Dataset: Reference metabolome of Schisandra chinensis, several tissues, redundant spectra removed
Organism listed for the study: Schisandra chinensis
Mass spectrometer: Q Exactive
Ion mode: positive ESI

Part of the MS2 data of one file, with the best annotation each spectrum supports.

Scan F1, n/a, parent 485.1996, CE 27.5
strong (>30%): 485.1991 [C21H34NaO11+ (precursor)]
medium (5-30%): 353.1570 [C16H26NaO7+]
weak (<5%): 317.0833 335.0953 [C11H20NaO10+] 354.1601
Annotation: Likely formula C21H34O11 ([M+Na]+, ion C21H34NaO11+). Class: Prenol lipids. Confidence 0.99.

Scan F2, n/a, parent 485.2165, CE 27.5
strong (>30%): 81.0706 [C6H9+] 137.0597 [C8H9O2+] 449.1958 [C27H29O6+] 485.2168 [C27H33O8+ (precursor)]
medium (5-30%): 69.0343 [C4H5O+] 79.0549 [C6H7+] 91.0548 [C7H7+] 105.0703 [C8H9+] 109.0652 [C7H9O+] 117.0702 [C9H9+] 129.0701 [C10H9+] 131.0857 [C10H11+] 141.0698 [C11H9+] 143.0855 [C11H11+] 145.1012 [C11H13+] 147.0805 [C10H11O+] 155.0855 [C12H11+] 159.1167 [C12H15+] 169.1012 [C13H13+] 173.0963 [C12H13O+] 187.1118 [C13H15O+] 195.1169 [C15H15+] 209.1324 [C16H17+] 223.1117 [C16H15O+] 403.1903 [C26H27O4+] 421.2010 [C26H29O5+] 431.1855 [C27H27O5+] 467.2057 [C27H31O7+]
Annotation: Composition C27H33O8+; not identified further. Confidence 0.99.

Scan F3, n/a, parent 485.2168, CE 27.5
strong (>30%): 55.0551 [C4H7+] 81.0707 [C6H9+] 83.0498 [C5H7O+] 93.0706 [C7H9+] 95.0857 [C7H11+] 105.0706 [C8H9+] 119.0858 [C9H11+] 133.1014 [C10H13+] 145.1014 [C11H13+] 157.1015 [C12H13+]
medium (5-30%): 107.0859 [C8H11+] 156.0946 [C12H12+•] 159.1169 [C12H15+] 161.0955 [C11H13O+] 197.1319 [C15H17+] 291.0876 [C15H15O6+] 353.3329 411.1589
Annotation: Composition C27H33O8+; not identified further. Confidence 0.91.

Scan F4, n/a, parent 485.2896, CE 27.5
strong (>30%): 431.2583 [C29H35O3+] 449.2681 [C29H37O4+] 485.2891 [C29H41O6+ (precursor)]
medium (5-30%): 67.0551 [C5H7+] 69.0397 81.0706 [C6H9+] 91.0548 [C7H7+] 93.0704 [C7H9+] 95.0861 [C7H11+] 105.0703 [C8H9+] 107.0860 [C8H11+] 119.0858 [C9H11+] 121.1013 [C9H13+] 131.0860 [C10H11+] 133.1011 [C10H13+] 143.0859 [C11H11+] 145.1015 [C11H13+] 157.1015 [C12H13+] 185.0964 [C13H13O+] 207.1174 [C16H15+] 209.1328 [C16H17+] 221.1321 [C17H17+] 225.1277 [C16H17O+] 235.1115 [C17H15O+] 237.1275 [C17H17O+] 277.1608 291.1743 [C21H23O+] 432.2633
Annotation: Composition C29H41O6+; not identified further. Confidence 1.00.

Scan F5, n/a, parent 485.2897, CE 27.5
strong (>30%): 431.2582 [C29H35O3+] 449.2684 [C29H37O4+] 485.2896 [C29H41O6+ (precursor)]
medium (5-30%): 67.0550 [C5H7+] 81.0705 [C6H9+] 93.0705 [C7H9+] 95.0861 [C7H11+] 105.0703 [C8H9+] 107.0859 [C8H11+] 119.0858 [C9H11+] 131.0855 [C10H11+] 143.0858 [C11H11+] 145.1011 [C11H13+] 155.0856 [C12H11+] 157.1012 [C12H13+] 169.1013 [C13H13+] 185.0963 [C13H13O+] 193.1011 [C15H13+] 207.1171 [C16H15+] 209.1324 [C16H17+] 221.1328 [C17H17+] 223.1122 [C16H15O+] 225.1273 [C16H17O+] 235.1117 [C17H15O+] 237.1273 [C17H17O+] 277.1590 [C20H21O+] 291.1740 [C21H23O+] 432.2620
Annotation: Composition C29H41O6+; not identified further. Confidence 1.00.

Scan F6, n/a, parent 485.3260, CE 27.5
strong (>30%): 67.0550 [C5H7+] 81.0706 [C6H9+] 93.0705 [C7H9+] 95.0861 [C7H11+] 105.0703 [C8H9+] 107.0860 [C8H11+] 109.1016 [C8H13+] 119.0858 [C9H11+] 121.1014 [C9H13+] 133.1013 [C10H13+] 145.1013 [C11H13+] 147.1171 [C11H15+] 159.1169 [C12H15+] 173.1326 [C13H17+]
medium (5-30%): 55.0551 [C4H7+] 69.0707 [C5H9+] 79.0549 [C6H7+] 91.0547 [C7H7+] 123.1171 [C9H15+] 131.0857 [C10H11+] 135.1170 [C10H15+] 143.0857 [C11H11+] 157.1013 [C12H13+] 161.1323 [C12H17+] 171.1169 [C13H15+] 187.1482 [C14H19+] 421.3098 485.3230 [C30H45O5+ (precursor)]
Annotation: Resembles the [M+H-H2O]+ spectrum of enoxolone (CC1(C(=O)O)CCC2(C)CCC3(C)C(=CC(=O)C4C5(C)CCC(O)C(C)(C)C5CCC43C)C2C1, m/z 453.3363); the precursor differs by +O2. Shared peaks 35, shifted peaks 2. Ion formula C30H45O5+. Most simply two more oxygens, position undetermined. Treat the relationship as a lead only.

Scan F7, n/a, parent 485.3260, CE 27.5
strong (>30%): 55.0551 [C4H7+] 67.0550 [C5H7+] 69.0382 79.0549 [C6H7+] 81.0706 [C6H9+] 83.0499 [C5H7O+] 93.0704 [C7H9+] 95.0861 [C7H11+] 105.0703 [C8H9+] 107.0859 [C8H11+] 109.0651 [C7H9O+] 109.1016 [C8H13+] 119.0858 [C9H11+] 121.1014 [C9H13+] 131.0857 [C10H11+] 133.1013 [C10H13+] 135.1168 [C10H15+] 139.0753 145.1012 [C11H13+] 147.1166 [C11H15+] 159.1171 [C12H15+] 329.2474 449.3056
medium (5-30%): 91.0548 [C7H7+] 111.0446 [C6H7O2+] 157.1017 [C12H13+] 173.1324 [C13H17+] 467.3140
Annotation: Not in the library, but it fragments like Enoxolone (CC1(C(=O)O)CCC2(C)CCC3(C)C(=C2C1)CC(=O)C1C2(C)CCC(O)C(C)(C)C2CCC13C) offset by +13.9793 = +O -H2. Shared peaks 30, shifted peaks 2. Likely C30H44O5, observed as [M+H]+. The link is tentative.

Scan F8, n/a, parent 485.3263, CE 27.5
strong (>30%): 55.0551 [C4H7+] 81.0706 [C6H9+] 95.0861 [C7H11+] 105.0703 [C8H9+] 107.0860 [C8H11+] 109.0652 [C7H9O+] 119.0858 [C9H11+] 145.1012 [C11H13+] 155.0704 [C8H11O3+] 157.1014 [C12H13+] 159.1169 [C12H15+] 171.1170 [C13H15+] 449.3056 [C30H41O3+] 467.3162 [C30H43O4+]
medium (5-30%): 67.0550 [C5H7+] 69.0707 [C5H9+] 91.0547 [C7H7+] 93.0704 [C7H9+] 109.1015 [C8H13+] 121.1014 [C9H13+] 133.1013 [C10H13+] 137.0599 [C8H9O2+] 143.0856 [C11H11+] 183.1169 [C14H15+] 185.1327 [C14H17+] 331.2629 [C22H35O2+] 425.3059 [C28H41O3+] 431.2948 [C30H39O2+]
Annotation: Composition C30H45O5+; not identified further. Confidence 1.00.

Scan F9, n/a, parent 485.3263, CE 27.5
strong (>30%): 55.0551 [C4H7+] 67.0550 [C5H7+] 81.0706 [C6H9+] 93.0703 [C7H9+] 95.0861 [C7H11+] 105.0701 [C8H9+] 107.0860 [C8H11+] 109.1015 [C8H13+] 119.0858 [C9H11+] 121.1014 [C9H13+] 133.1015 [C10H13+] 145.1013 [C11H13+] 147.1167 [C11H15+] 159.1169 [C12H15+] 200.2011 467.3133
medium (5-30%): 57.0708 [C4H9+] 70.0659 79.0549 [C6H7+] 88.0763 91.0548 [C7H7+] 109.0652 [C7H9O+] 131.0856 [C10H11+] 135.1166 [C10H15+] 157.1009 [C12H13+] 161.1327 [C12H17+] 171.1170 [C13H15+] 187.1483 [C14H19+]
Annotation: Level 4: C30H45O5+.

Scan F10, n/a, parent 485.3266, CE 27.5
strong (>30%): 67.0550 [C5H7+] 79.0549 [C6H7+] 81.0705 [C6H9+] 91.0548 [C7H7+] 93.0704 [C7H9+] 95.0860 [C7H11+] 105.0703 [C8H9+] 107.0859 [C8H11+] 109.1015 [C8H13+] 119.0858 [C9H11+] 121.1013 [C9H13+] 131.0857 [C10H11+] 133.1012 [C10H13+] 145.1012 [C11H13+] 147.1168 [C11H15+] 159.1168 [C12H15+] 173.1326 [C13H17+]
medium (5-30%): 55.0551 [C4H7+] 69.0706 [C5H9+] 83.0498 [C5H7O+] 117.0701 [C9H9+] 135.1169 [C10H15+] 157.1014 [C12H13+] 161.1326 [C12H17+] 171.1169 [C13H15+] 187.1481 [C14H19+] 237.1475 421.3096
Annotation: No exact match. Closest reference: alisol A 24-acetate, CC(=O)OC(C(O)CC(C)C1=C2CC(O)C3C4(C)CCC(=O)C(C)(C)C4CCC3(C)C2(C)CC1)C(C)(C)O ([M+H-H2O]+ 515.3731), shifted by -30.0470 (-C2H6). 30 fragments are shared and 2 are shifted. Ion formula C30H45O5+. Treat the relationship as a lead only.

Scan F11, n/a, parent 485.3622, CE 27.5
strong (>30%): 81.0706 [C6H9+] 93.0705 [C7H9+] 95.0861 [C7H11+] 105.0703 [C8H9+] 107.0859 [C8H11+] 109.1016 [C8H13+] 119.0858 [C9H11+] 121.1014 [C9H13+] 133.1013 [C10H13+] 135.1169 [C10H15+] 145.1013 [C11H13+] 147.1168 [C11H15+] 159.1170 [C12H15+] 161.1324 [C12H17+] 173.1326 [C13H17+] 175.1483 [C13H19+] 187.1481 [C14H19+]
medium (5-30%): 55.0551 [C4H7+] 67.0550 [C5H7+] 79.0549 [C6H7+] 91.0546 [C7H7+] 123.1170 [C9H15+] 131.0857 [C10H11+] 157.1013 [C12H13+] 189.1635 [C14H21+] 201.1638 [C15H21+] 421.3091 435.3255 [C30H43O2+]
Annotation: Composition C31H49O4+; not identified further. Class: Prenol lipids. Confidence 1.00.

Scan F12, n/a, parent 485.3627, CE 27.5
strong (>30%): 67.0550 [C5H7+] 79.0550 [C6H7+] 81.0706 [C6H9+] 93.0705 [C7H9+] 95.0861 [C7H11+] 105.0704 [C8H9+] 107.0860 [C8H11+] 109.1016 [C8H13+] 119.0858 [C9H11+] 121.1014 [C9H13+] 133.1013 [C10H13+] 135.1169 [C10H15+] 147.1168 [C11H15+] 161.1326 [C12H17+]
medium (5-30%): 55.0552 [C4H7+] 69.0707 [C5H9+] 91.0547 [C7H7+] 123.1170 [C9H15+] 131.0857 [C10H11+] 145.1011 [C11H13+] 149.1327 [C11H17+] 159.1169 [C12H15+] 173.1326 [C13H17+] 175.1484 [C13H19+] 181.1220 [C11H17O2+] 187.1482 [C14H19+] 189.1641 [C14H21+] 485.3642 [C31H49O4+ (precursor)]
Annotation: Composition C31H49O4+; not identified further. Confidence 1.00.

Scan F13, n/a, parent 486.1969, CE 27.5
strong (>30%): 161.0598 [C10H9O2+] 189.0910 [C12H13O2+] 191.0702 [C11H11O3+] 229.0864 [C14H13O3+] 235.0966 [C13H15O4+] 247.0970 [C14H15O4+] 277.1070 [C15H17O5+]
medium (5-30%): 83.0498 [C5H7O+] 95.0498 [C6H7O+] 104.1074 111.0446 [C6H7O2+] 143.0855 [C11H11+] 160.0526 [C10H8O2+•] 171.0808 [C12H11O+] 173.0601 [C11H9O2+] 175.0755 [C11H11O2+] 184.0738 [C9H12O4+•] 187.0760 [C12H11O2+] 199.0756 [C13H11O2+] 200.0470 [C12H8O3+•] 201.0914 [C13H13O2+] 213.0910 [C14H13O2+] 217.0693 231.1014 [C14H15O3+] 259.0967 [C15H15O4+] 427.1635 451.1599 [C22H27O10+] 469.1704 [C22H29O11+]
Annotation: Composition C22H32NO11+; not identified further. Confidence 0.98.

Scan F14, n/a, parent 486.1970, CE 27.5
strong (>30%): 111.0446 [C6H7O2+] 161.0597 [C10H9O2+] 175.0753 [C11H11O2+] 189.0911 [C12H13O2+] 191.0703 [C11H11O3+] 213.0907 [C14H13O2+] 217.0697 229.0863 [C14H13O3+] 235.0965 [C13H15O4+] 247.0962 [C14H15O4+] 259.0964 [C15H15O4+] 335.0946 451.1581
medium (5-30%): 69.0343 [C4H5O+] 83.0499 [C5H7O+] 95.0497 [C6H7O+] 97.0654 [C6H9O+] 129.0549 [C6H9O3+] 139.0392 [C7H7O3+] 187.0761 [C12H11O2+] 200.0472 [C12H8O3+•] 201.0553 [C12H9O3+] 201.0918 [C13H13O2+] 231.1010 [C14H15O3+] 241.0872 [C15H13O3+] 277.1072 [C15H17O5+] 325.1618 486.2015 [C22H32NO11+ (precursor)]
Annotation: Likely formula C22H28O11 ([M+NH4]+, ion C22H32NO11+). Confidence 0.94.

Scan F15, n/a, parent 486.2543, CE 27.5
strong (>30%): 67.0550 [C5H7+] 85.0290 [C4H5O2+] 109.1015 [C8H13+] 127.1119 [C8H15O+]
medium (5-30%): 55.0550 [C4H7+] 69.0342 [C4H5O+] 71.0498 [C4H7O+] 81.0706 [C6H9+] 83.0862 [C6H11+] 97.0290 [C5H5O2+] 127.0393 [C6H7O3+] 145.0496 [C6H9O4+] 163.0602 [C6H11O5+] 191.0705 [C11H11O3+]
weak (<5%): 57.0345 69.0707 81.0341 105.0704 107.0860 109.0288 110.1050 161.0598 189.0912 205.0862 215.0708 235.0965 [C13H15O4+] 259.0965 277.1068
Annotation: Likely formula C20H36O12 ([M+NH4]+, ion C20H40NO12+). Confidence 0.95.

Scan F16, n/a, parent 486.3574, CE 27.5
strong (>30%): 67.0551 [C5H7+] 81.0706 [C6H9+] 93.0705 [C7H9+] 95.0862 [C7H11+] 105.0704 [C8H9+] 107.0860 [C8H11+] 109.1015 [C8H13+] 119.0858 [C9H11+] 121.1017 [C9H13+] 133.1011 [C10H13+] 145.1013 [C11H13+] 159.1170 [C12H15+] 433.3103 [C30H41O2+] 451.3201 [C30H43O3+]
medium (5-30%): 55.0551 [C4H7+] 69.0707 [C5H9+] 79.0549 [C6H7+] 135.1169 [C10H15+] 143.0853 [C11H11+] 147.1168 [C11H15+] 157.1013 [C12H13+] 161.0959 [C11H13O+] 161.1325 [C12H17+] 173.1328 [C13H17+] 185.1327 [C14H17+] 187.1477 [C14H19+] 409.3111 [C28H41O2+] 469.3325 [C30H45O4+]
Annotation: Likely formula C30H44O4 ([M+NH4]+, ion C30H48NO4+). Class: Prenol lipids. Confidence 0.98.

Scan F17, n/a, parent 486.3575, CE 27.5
strong (>30%): 67.0550 [C5H7+] 81.0705 [C6H9+] 93.0704 [C7H9+] 95.0861 [C7H11+] 105.0703 [C8H9+] 107.0860 [C8H11+] 109.1015 [C8H13+] 119.0857 [C9H11+] 121.1013 [C9H13+] 133.1012 [C10H13+] 145.1011 [C11H13+] 147.1167 [C11H15+] 159.1169 [C12H15+] 433.3098 [C30H41O2+] 451.3203 [C30H43O3+]
medium (5-30%): 55.0551 [C4H7+] 79.0549 [C6H7+] 83.0498 [C5H7O+] 91.0549 [C7H7+] 131.0857 [C10H11+] 135.1170 [C10H15+] 161.0957 [C11H13O+] 171.1169 [C13H15+] 173.1323 [C13H17+] 185.1327 [C14H17+] 187.1483 [C14H19+] 249.1850 [C16H25O2+] 469.3301
Annotation: Composition C30H48NO4+; not identified further. Class: Prenol lipids. Confidence 1.00.

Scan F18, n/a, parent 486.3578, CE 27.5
strong (>30%): 55.0552 [C4H7+] 67.0550 [C5H7+] 69.0707 [C5H9+] 81.0706 [C6H9+] 91.0548 [C7H7+] 93.0704 [C7H9+] 95.0860 [C7H11+] 105.0703 [C8H9+] 107.0860 [C8H11+] 109.1016 [C8H13+] 119.0859 [C9H11+] 121.1015 [C9H13+] 131.0858 [C10H11+] 133.1017 [C10H13+] 145.1011 [C11H13+] 147.1170 [C11H15+] 157.1013 [C12H13+] 159.1170 [C12H15+] 209.1326 293.2268 433.3110 451.3207
medium (5-30%): 79.0548 [C6H7+] 161.1328 [C12H17+] 169.1015 [C13H13+] 171.1171 [C13H15+] 185.1315 469.3292
Annotation: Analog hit: Zizyberanalic acid | C=C(C)C1CCC2(C(=O)O)CCC3(C)C(CCC4C5(C)C(C=O)C(O)C(C)(C)C5CCC43C)C12 | [M+NH4]+ | delta -2.0157 | -H2. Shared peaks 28, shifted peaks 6. Ion C30H48NO4+, neutral C30H44O4. Reads as two fewer hydrogens (one more ring or double bond). The scaffold is a hypothesis.

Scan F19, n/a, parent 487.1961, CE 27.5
strong (>30%): 123.0806 [C8H11O+] 379.1904 [C24H27O4+] 405.1692 [C25H25O5+] 423.1801 [C25H27O6+] 425.1959 [C25H29O6+] 451.1752 [C26H27O7+] 469.1848 487.1960 [C26H31O9+ (precursor)]
medium (5-30%): 91.0548 [C7H7+] 93.0705 [C7H9+] 95.0497 [C6H7O+] 95.0861 [C7H11+] 97.0653 [C6H9O+] 105.0703 [C8H9+] 117.0702 [C9H9+] 121.0651 [C8H9O+] 129.0701 [C10H9+] 131.0857 [C10H11+] 143.0856 [C11H11+] 147.0805 [C10H11O+] 155.0854 [C12H11+] 157.1013 [C12H13+] 159.0804 [C11H11O+] 169.1010 [C13H13+] 171.0805 [C12H11O+] 185.0961 [C13H13O+] 201.1275 [C14H17O+] 441.1904 [C25H29O7+]
Annotation: Composition C26H31O9+; not identified further. Confidence 0.99.

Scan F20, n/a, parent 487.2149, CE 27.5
strong (>30%): 487.2149 [C21H36NaO11+ (precursor)]
medium (5-30%): 335.0952 [C11H20NaO10+]
weak (<5%): 275.0742 [C9H16NaO8+] 355.1733 [C16H28NaO7+]
Annotation: Likely formula C21H36O11 ([M+Na]+, ion C21H36NaO11+). Confidence 0.99.

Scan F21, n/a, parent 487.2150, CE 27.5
strong (>30%): 487.2151 [C21H36NaO11+ (precursor)]
medium (5-30%): 335.0945 [C11H20NaO10+]
weak (<5%): 70.0869 203.0526 [C6H12NaO6+] 275.0757 [C11H15O8+] 355.1731 [C16H28NaO7+]
Annotation: Likely formula C21H36O11 ([M+Na]+, ion C21H36NaO11+). Confidence 0.98.

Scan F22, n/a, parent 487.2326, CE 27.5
strong (>30%): 55.0551 [C4H7+] 79.0548 [C6H7+] 81.0705 [C6H9+] 83.0498 [C5H7O+] 91.0549 [C7H7+] 93.0702 [C7H9+] 95.0861 [C7H11+] 147.1170 [C11H15+] 219.1017 [C13H15O3+] 355.1544 [C21H23O5+] 387.1794 469.2244 [C27H33O7+]
medium (5-30%): 105.0701 [C8H9+] 119.0857 [C9H11+] 133.1022 [C10H13+] 137.0953 [C9H13O+] 177.0547 [C10H9O3+] 207.1177 [C16H15+] 207.1362 281.1119 469.2929
Annotation: Composition C27H35O8+; not identified further. Confidence 0.91.
Chance of each structure for C27H34O8 [M+H]+: schisantherin F, CC=C(C)C(=O)Oc1c(OC)c(OC)cc2c1-c1c(cc(O)c(OC)c1OC)C(O)C(C)C(C)C2 (10%) | CC=C(C)C(=O)OC1c2cc3c(c4c2C2(CO4)C(CC(=O)C(OC)C2OC)CC(C)C1C)OCO3 (4%) | other (86%)
